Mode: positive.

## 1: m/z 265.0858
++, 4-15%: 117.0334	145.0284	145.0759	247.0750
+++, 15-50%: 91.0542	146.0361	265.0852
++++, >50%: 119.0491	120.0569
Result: Composition C17H13O3+; not identified further. Estimated probability 0.98. tR 163 s.

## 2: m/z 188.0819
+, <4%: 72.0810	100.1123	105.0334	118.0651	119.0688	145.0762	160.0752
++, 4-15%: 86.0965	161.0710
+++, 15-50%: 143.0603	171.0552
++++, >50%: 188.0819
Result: Main product ions: 171.0552 C10H7N2O+, 143.0603 C9H7N2+. C10H10N3O+; most likely C10H9N3O as [M+H]+. No structure assigned. Estimated probability 0.91. tR 166 s.

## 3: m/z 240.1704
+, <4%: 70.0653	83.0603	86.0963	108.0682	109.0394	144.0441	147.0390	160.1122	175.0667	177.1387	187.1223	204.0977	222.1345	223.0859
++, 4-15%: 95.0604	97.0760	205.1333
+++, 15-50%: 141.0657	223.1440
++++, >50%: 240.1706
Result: Peaks explained: 223.1440 C12H19N2O2+, 141.0657 C6H9N2O2+. Composition C12H22N3O2+; not identified further. Estimated probability 0.92. tR 162 s.

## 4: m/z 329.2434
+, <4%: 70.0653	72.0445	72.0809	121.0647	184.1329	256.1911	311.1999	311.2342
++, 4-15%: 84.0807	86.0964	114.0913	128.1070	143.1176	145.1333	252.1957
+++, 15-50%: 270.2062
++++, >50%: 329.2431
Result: Assigned ions: 270.2062 C15H28NO3+, 128.1070 C7H14NO+. C17H33N2O4+; most likely C17H32N2O4 as [M+H]+. No structure assigned. Estimated probability 0.83. tR 164 s.
Possible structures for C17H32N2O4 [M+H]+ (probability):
- CC(=O)NCCCCCNC(=O)CCCCCCCCC(=O)O (in silico) (14%)
- CC(=O)NCCCCNC(=O)CCCCCCCCCC(=O)O (in silico) (6%)
- something else (80%)

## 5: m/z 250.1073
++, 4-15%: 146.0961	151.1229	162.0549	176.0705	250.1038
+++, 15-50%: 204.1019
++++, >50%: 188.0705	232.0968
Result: Assigned ions: 232.0968 C13H14NO3+, 204.1019 C12H14NO2+, 188.0705 C11H10NO2+. C13H16NO4+; most likely C13H15NO4 as [M+H]+. No structure assigned. Estimated probability 0.98. tR 165 s.
Possible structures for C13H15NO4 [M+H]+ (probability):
- 5-(3-oxo-4H-1,4-benzoxazin-6-yl)pentanoic acid, O=C(O)CCCCc1ccc2c(c1)NC(=O)CO2 (37%)
- 5-(3-methyl-2-oxo-1,3-benzoxazol-5-yl)pentanoic acid, Cn1c(=O)oc2ccc(CCCCC(=O)O)cc21 (6%)
- 5-(3-methyl-2-oxo-1,3-benzoxazol-6-yl)pentanoic acid, Cn1c(=O)oc2cc(CCCCC(=O)O)ccc21 (4%)
- something else (53%)

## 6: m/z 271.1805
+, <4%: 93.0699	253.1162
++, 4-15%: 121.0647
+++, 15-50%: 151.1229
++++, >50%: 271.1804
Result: Fragments: 151.1229 C9H15N2+, 121.0647 C8H9O+. Composition C17H23N2O+; not identified further. Estimated probability 0.99. tR 167 s.

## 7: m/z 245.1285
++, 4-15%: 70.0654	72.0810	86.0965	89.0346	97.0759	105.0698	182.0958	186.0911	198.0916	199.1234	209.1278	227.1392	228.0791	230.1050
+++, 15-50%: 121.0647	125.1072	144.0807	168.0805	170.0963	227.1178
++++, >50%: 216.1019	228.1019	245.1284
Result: Fragments: 228.1019 C14H14NO2+, 216.1019 C13H14NO2+, 125.1072 C7H13N2+, 121.0647 C8H9O+. C14H17N2O2+; most likely C14H16N2O2 as [M+H]+. No structure assigned. Estimated probability 0.82. tR 161 s.
Possible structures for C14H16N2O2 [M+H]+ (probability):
- O=C(O)CCC1NCCc2c1[nH]c1ccccc21 (21%)
- something else (79%)

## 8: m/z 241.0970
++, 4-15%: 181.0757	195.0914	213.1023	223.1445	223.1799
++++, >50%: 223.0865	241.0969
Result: Fragments: 223.0865 C14H11N2O+, 195.0914 C13H11N2+. C14H13N2O2+; most likely C14H12N2O2 as [M+H]+. No structure assigned. Estimated probability 0.81. tR 163 s.
Possible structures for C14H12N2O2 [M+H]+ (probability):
- O=C(O)CCc1nccc2c1[nH]c1ccccc12 (15%)
- something else (85%)

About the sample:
Source given for the study: environmental samples
Instrument: Q Exactive
Sample: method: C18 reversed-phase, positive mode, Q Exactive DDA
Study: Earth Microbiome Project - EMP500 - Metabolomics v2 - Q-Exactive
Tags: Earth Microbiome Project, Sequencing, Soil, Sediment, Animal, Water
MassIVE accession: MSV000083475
